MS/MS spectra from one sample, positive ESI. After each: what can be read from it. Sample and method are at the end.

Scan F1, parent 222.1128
strong (>30%): 91.0543 [C7H7+] 119.0493 [C8H7O+] 135.0442 [C8H7O2+] 178.1228 [C11H16NO+] 222.1129 [C12H16NO3+ (precursor)]
medium (5-30%): 107.0490 [C7H7O+] 118.0414 [C8H6O+•] 122.0547 163.0391 [C9H7O3+] 176.0905
weak (<5%): 82.0236 131.0686 158.0794 159.0633
Assignment: Composition C12H16NO3+; not identified further. tR 2.6 min.

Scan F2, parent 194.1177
strong (>30%): 135.0442 [C8H7O2+] 194.1178 [C11H16NO2+ (precursor)]
medium (5-30%): 107.0492 [C7H7O+] 121.0650 [C8H9O+]
weak (<5%): 148.0757
Assignment: Composition C11H16NO2+; not identified further. tR 2.7 min.

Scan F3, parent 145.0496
strong (>30%): 99.0442 [C5H7O2+]
medium (5-30%): 71.0495 [C4H7O+] 81.0337 [C5H5O+] 85.0286 [C4H5O2+] 97.0285 [C5H5O2+] 121.9663 122.0193 127.0391 [C6H7O3+] 145.0497 [C6H9O4+ (precursor)]
weak (<5%): 97.0078 100.0758 119.0019
Assignment: Composition C6H9O4+; not identified further. tR 2.7 min.

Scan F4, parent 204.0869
strong (>30%): 84.0446 [C4H6NO+] 126.0551 [C6H8NO2+] 138.0551 [C7H8NO2+]
medium (5-30%): 96.0445 [C5H6NO+] 97.0285 [C5H5O2+] 98.0602 [C5H8NO+] 109.0287 [C6H5O2+] 112.1121 114.0551 [C5H8NO2+] 144.0657 [C6H10NO3+] 168.0657 [C8H10NO3+] 175.9609 186.0764 [C8H12NO4+] 204.0868 [C8H14NO5+ (precursor)]
weak (<5%): 81.0340 [C5H5O+] 85.0284 123.9659 127.0392 [C6H7O3+] 129.1387 132.0199 158.0804 181.0112
Assignment: Level 2: N-acetylglucosamine | C8H15NO6 | [M+H-H2O]+ | CC(=O)NC1C(O)OC(CO)C(O)C1O The isomer N-Acetyl-D-Mannosamine (CC(O)=NC(C=O)C(O)C(O)C(O)CO) fits about as well. Class: Organooxygen compounds. tR 2.7 min.

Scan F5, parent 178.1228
strong (>30%): 91.0543 [C7H7+] 119.0493 [C8H7O+] 178.1228 [C11H16NO+ (precursor)]
medium (5-30%): 125.9611 150.0551
weak (<5%): 107.9505 125.0190
Assignment: Composition C11H16NO+; not identified further. tR 2.7 min.
Chance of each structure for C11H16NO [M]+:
  [(E)-2-(4-hydroxyphenyl)ethenyl]-trimethylazanium, C[N+](C)(C)C=Cc1ccc(O)cc1, p=12%
  trimethyl(phenacyl)azanium, C[N+](C)(C)CC(=O)c1ccccc1, p=10%
  trimethyl-(4-methylbenzoyl)azanium, Cc1ccc(C(=O)[N+](C)(C)C)cc1, p=6%
  (2-formylphenyl)methyl-trimethylazanium, C[N+](C)(C)Cc1ccccc1C=O, p=5%
  something else, p=67%

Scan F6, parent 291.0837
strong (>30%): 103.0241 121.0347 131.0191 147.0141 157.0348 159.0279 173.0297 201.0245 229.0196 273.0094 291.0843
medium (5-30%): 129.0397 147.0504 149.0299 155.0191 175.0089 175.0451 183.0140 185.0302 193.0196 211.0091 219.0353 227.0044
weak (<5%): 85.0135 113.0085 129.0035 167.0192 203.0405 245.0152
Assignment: Unassigned. tR 2.8 min.

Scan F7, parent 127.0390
strong (>30%): 81.0337 [C5H5O+] 109.0285 [C6H5O2+] 127.0392 [C6H7O3+ (precursor)]
medium (5-30%): 71.0495 [C4H7O+] 99.0441 [C5H7O2+]
weak (<5%): 83.0129 [C4H3O2+] 84.0810 85.0285 [C4H5O2+] 97.0285 110.0238 116.9723 119.0018
Assignment: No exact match. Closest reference: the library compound, Cc1cc(O)c(C)o1 ([M+H]+ 113.0597), shifted by +13.9793 (+O -H2). That gives C6H6O3 ([M+H]+). The formula is firmer than the structure. Co-elutes with F3, which gives this ion as a fragment: possibly formed in the source. tR 2.8 min.

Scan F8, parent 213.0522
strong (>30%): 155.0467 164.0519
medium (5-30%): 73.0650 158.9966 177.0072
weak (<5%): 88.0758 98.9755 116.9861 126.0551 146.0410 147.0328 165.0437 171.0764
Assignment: No annotation. tR 2.8 min.

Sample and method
Species: Solanum lycopersicum
Mass spectrometer: Q Exactive
Material: Seedling
Time: 48h
Method: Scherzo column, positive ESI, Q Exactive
Extract: methanol-water (1:1)
Study: Tomato Endophyte Positive Mode
Keywords: Tomato, Endophyte
